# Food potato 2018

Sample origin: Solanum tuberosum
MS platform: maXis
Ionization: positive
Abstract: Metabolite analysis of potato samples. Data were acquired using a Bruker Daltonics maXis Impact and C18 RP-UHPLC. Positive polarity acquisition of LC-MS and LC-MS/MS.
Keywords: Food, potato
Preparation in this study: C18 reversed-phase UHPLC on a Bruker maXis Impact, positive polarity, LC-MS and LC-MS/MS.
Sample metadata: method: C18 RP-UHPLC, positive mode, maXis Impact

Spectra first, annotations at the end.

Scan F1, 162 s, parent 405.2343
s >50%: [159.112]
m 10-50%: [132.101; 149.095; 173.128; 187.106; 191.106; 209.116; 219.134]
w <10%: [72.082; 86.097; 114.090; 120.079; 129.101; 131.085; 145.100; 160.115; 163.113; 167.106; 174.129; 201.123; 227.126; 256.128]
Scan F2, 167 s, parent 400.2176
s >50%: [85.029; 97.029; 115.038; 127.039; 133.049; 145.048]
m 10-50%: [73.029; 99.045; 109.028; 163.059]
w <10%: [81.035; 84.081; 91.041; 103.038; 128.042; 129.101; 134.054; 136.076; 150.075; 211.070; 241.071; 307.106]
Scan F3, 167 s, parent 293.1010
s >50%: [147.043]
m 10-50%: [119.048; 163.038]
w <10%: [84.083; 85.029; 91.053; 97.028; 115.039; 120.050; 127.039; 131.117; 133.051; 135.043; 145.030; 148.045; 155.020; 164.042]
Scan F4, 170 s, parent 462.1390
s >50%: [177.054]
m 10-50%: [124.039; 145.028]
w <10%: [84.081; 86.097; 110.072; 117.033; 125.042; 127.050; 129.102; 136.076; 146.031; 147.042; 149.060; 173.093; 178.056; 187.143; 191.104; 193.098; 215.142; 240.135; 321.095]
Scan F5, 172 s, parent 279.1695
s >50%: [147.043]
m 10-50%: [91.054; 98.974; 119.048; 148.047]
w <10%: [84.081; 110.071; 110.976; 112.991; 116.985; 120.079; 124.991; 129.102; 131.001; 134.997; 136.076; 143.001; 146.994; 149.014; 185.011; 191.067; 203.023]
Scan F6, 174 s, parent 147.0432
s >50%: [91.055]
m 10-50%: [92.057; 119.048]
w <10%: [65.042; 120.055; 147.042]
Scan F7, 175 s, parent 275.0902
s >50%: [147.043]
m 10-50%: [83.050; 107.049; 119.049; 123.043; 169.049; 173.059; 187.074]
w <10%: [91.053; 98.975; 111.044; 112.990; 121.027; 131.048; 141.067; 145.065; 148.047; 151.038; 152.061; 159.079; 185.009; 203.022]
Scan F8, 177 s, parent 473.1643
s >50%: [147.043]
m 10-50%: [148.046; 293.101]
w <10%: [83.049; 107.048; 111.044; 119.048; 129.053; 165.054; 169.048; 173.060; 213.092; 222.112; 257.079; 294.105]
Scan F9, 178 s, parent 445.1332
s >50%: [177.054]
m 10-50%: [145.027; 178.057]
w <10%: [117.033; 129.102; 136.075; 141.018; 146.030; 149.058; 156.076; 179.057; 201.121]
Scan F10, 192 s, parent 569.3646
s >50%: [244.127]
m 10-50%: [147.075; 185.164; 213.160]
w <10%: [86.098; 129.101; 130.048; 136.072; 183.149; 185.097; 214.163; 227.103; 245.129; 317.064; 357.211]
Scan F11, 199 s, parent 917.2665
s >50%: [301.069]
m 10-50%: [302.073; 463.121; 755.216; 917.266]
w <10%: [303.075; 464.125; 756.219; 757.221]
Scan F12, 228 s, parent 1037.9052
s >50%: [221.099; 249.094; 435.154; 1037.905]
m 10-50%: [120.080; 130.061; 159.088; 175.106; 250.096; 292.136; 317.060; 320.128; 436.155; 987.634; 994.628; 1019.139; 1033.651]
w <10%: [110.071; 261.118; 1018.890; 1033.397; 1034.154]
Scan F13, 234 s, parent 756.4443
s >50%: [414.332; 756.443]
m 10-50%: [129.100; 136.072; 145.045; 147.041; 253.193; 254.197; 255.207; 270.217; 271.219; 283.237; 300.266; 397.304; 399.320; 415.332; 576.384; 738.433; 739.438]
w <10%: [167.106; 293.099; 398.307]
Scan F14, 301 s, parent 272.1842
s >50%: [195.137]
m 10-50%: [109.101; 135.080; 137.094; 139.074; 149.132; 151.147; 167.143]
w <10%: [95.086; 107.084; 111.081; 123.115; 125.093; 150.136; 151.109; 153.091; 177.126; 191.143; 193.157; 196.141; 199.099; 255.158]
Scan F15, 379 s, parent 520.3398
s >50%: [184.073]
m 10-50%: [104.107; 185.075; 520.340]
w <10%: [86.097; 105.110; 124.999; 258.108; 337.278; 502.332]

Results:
F1 (405.2343): C17H33N4O7+; most likely C17H32N4O7 as [M+H]+. No structure assigned. Likely class: Polypeptides.
Possible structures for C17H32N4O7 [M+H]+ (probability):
- CC(C)CC(NC(=O)C(CO)NC(=O)C(NC(=O)C(N)CO)C(C)C)C(=O)O (in silico) (0.16)
- CCC(C)C(NC(=O)C(CO)NC(=O)C(NC(=O)C(N)CO)C(C)C)C(=O)O (in silico) (0.06)
- something else (0.78)
Fragment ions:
- 72.082 C4H10N+
- 86.097 C5H12N+
- 114.090 C6H12NO+
- 120.079 C8H10N+
- 129.101 C6H13N2O+
- 131.085 C10H11+
- 132.101 C6H14NO2+
- 145.100 C11H13+
- 149.095 C10H13O+
- 159.112 C7H15N2O2+
- 167.106 C10H15O2+
- 173.128 C8H17N2O2+
- 187.106 C8H15N2O3+
- 191.106 C12H15O2+
- 201.123 C9H17N2O3+
- 209.116 C12H17O3+
- 219.134 C9H19N2O4+
F2 (400.2176): C16H34NO10+; most likely C16H30O10 as [M+NH4]+. No structure assigned. Likely class: Fatty Acyls.
Possible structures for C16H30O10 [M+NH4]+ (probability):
- CC(C)CCOC1OC(COC2OCC(O)C(O)C2O)C(O)C(O)C1O (0.13)
- CCCCCOC1OC(COC2OCC(O)C(O)C2O)C(O)C(O)C1O (in silico) (0.07)
- something else (0.80)
Fragment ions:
- 73.029 C3H5O2+
- 85.029 C4H5O2+
- 97.029 C5H5O2+
- 103.038 C4H7O3+
- 109.028 C6H5O2+
- 115.038 C5H7O3+
- 127.039 C6H7O3+
- 133.049 C5H9O4+
- 145.048 C6H9O4+
- 150.075 C5H12NO4+
- 163.059 C6H11O5+
F3 (293.1010): The ion is C15H17O6+. Likely class: Cinnamic acids and derivatives.
Fragment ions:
- 119.048 C8H7O+
- 147.043 C9H7O2+
- 163.038 C9H7O3+
F4 (462.1390): C22H24NO10+; most likely C22H23NO10 as [M+H]+. No structure assigned. Likely class: Cinnamic acids and derivatives.
Possible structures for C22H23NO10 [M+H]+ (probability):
- COc1cc(C=CC(=O)OCC2OC(OC(=O)c3cccnc3)C(O)C(O)C2O)ccc1O (in silico) (0.10)
- COc1cc(C=CC(=O)OCC2OC([n+]3cccc(C(=O)[O-])c3)C(O)C(O)C2O)ccc1O (in silico) (0.06)
- something else (0.84)
Fragment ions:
- 86.097 C5H12N+
- 117.033 C8H5O+
- 124.039 C6H6NO2+
- 136.076 C8H10NO+
- 145.028 C9H5O2+
- 149.060 C9H9O2+
- 177.054 C10H9O3+
- 321.095 C16H17O7+
F5 (279.1695): The ion is C15H23N2O3+.
Possible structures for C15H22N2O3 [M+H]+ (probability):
- NCCCCNCCOC(=O)C=Cc1ccc(O)cc1 (in silico) (0.11)
- something else (0.89)
Fragment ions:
- 84.081 C5H10N+
- 91.054 C7H7+
- 119.048 C8H7O+
- 129.102 C6H13N2O+
- 136.076 C8H10NO+
- 147.043 C9H7O2+
F6 (147.0432): The ion is C9H7O2+. May be an in-source fragment.
Fragment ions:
- 91.055 C7H7+ (C2O2 lost)
- 119.048 C8H7O+ (CO lost)
- 147.042 C9H7O2+ precursor
F7 (275.0902): The ion is C15H15O5+.
Fragment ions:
- 83.050 C5H7O+
- 91.053 C7H7+
- 107.049 C7H7O+
- 111.044 C6H7O2+
- 119.049 C8H7O+
- 121.027 C7H5O2+
- 123.043 C7H7O2+
- 131.048 C9H7O+
- 145.065 C10H9O+
- 147.043 C9H7O2+
- 151.038 C8H7O3+
- 159.079 C11H11O+
- 169.049 C8H9O4+
- 173.059 C11H9O2+
- 187.074 C12H11O2+ (C3H4O3 lost)
F8 (473.1643): C21H29O12+; most likely C21H28O12 as [M+H]+. No structure assigned.
Possible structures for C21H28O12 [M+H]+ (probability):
- CC1OC(OCC2OC(O)C(O)C(O)C2O)C(O)C(O)C1OC(=O)C=Cc1ccc(O)cc1 (in silico) (0.10)
- CC1OC(OCC2OC(O)C(O)C(O)C2O)C(OC(=O)C=Cc2ccc(O)cc2)C(O)C1O (in silico) (0.05)
- something else (0.85)
Fragment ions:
- 147.043 C9H7O2+
- 293.101 C15H17O6+
F9 (445.1332): C19H25O12+; most likely C19H24O12 as [M+H]+. No structure assigned. Likely class: Organooxygen compounds.
Fragment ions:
- 145.027 C9H5O2+
- 177.054 C10H9O3+
F10 (569.3646): C27H49N6O7+; most likely C27H48N6O7 as [M+H]+. No structure assigned. Likely class: Polypeptides.
Fragment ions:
- 185.164 C10H21N2O+
- 213.160 C11H21N2O2+
F11 (917.2665): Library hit: COc1cc(-c2[o+]c3cccc(OC4OC(CO)C(O)C(O)C4O)c3cc2OC2OC(COC3OC(C)C(OC(=O)C=Cc4ccc(O)cc4)C(O)C3O)C(O)C(O)C2O)cc(O)c1O; C43H49O22; [M]+. No standard was run, so an isomer is possible.
Fragment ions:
- 301.069 C16H13O6+
- 463.121 C22H23O11+
- 755.216 C37H39O17+
- 917.266 C43H49O22+ precursor
F12 (1037.9052): No annotation.
F13 (756.4443): Best formula C39H58FN7O7 as [M+H]+; not identified further.
Fragment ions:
- 255.207 C14H27N2O2+
- 270.217 C14H28N3O2+
- 283.237 C16H31N2O2+
- 738.433 C39H57FN7O6+ (H2O lost)
- 756.443 C39H59FN7O7+ precursor
F14 (272.1842): C14H26NO4+; most likely C14H22O4 as [M+NH4]+. No structure assigned.
Fragment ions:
- 95.086 C7H11+
- 107.084 C8H11+
- 109.101 C8H13+
- 111.081 C7H11O+
- 135.080 C9H11O+
- 139.074 C8H11O2+
- 149.132 C11H17+
- 151.147 C11H19+
- 153.091 C9H13O2+
- 167.143 C11H19O+
- 177.126 C12H17O+ (C2H9NO3 lost)
- 191.143 C13H19O+ (CH7NO3 lost)
- 193.157 C13H21O+ (CH5NO3 lost)
- 195.137 C12H19O2+ (C2H7NO2 lost)
- 255.158 C14H23O4+ (NH3 lost)
F15 (520.3398): Fragments are those of a lysophosphatidylcholine. Mass fits LPC 18:2, C26H50NO7P, as [M+H]+.
Fragment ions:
- 104.107 C5H14NO+
- 124.999 C2H6O4P+
- 184.073 C5H15NO4P+
- 520.340 C26H51NO7P+ precursor
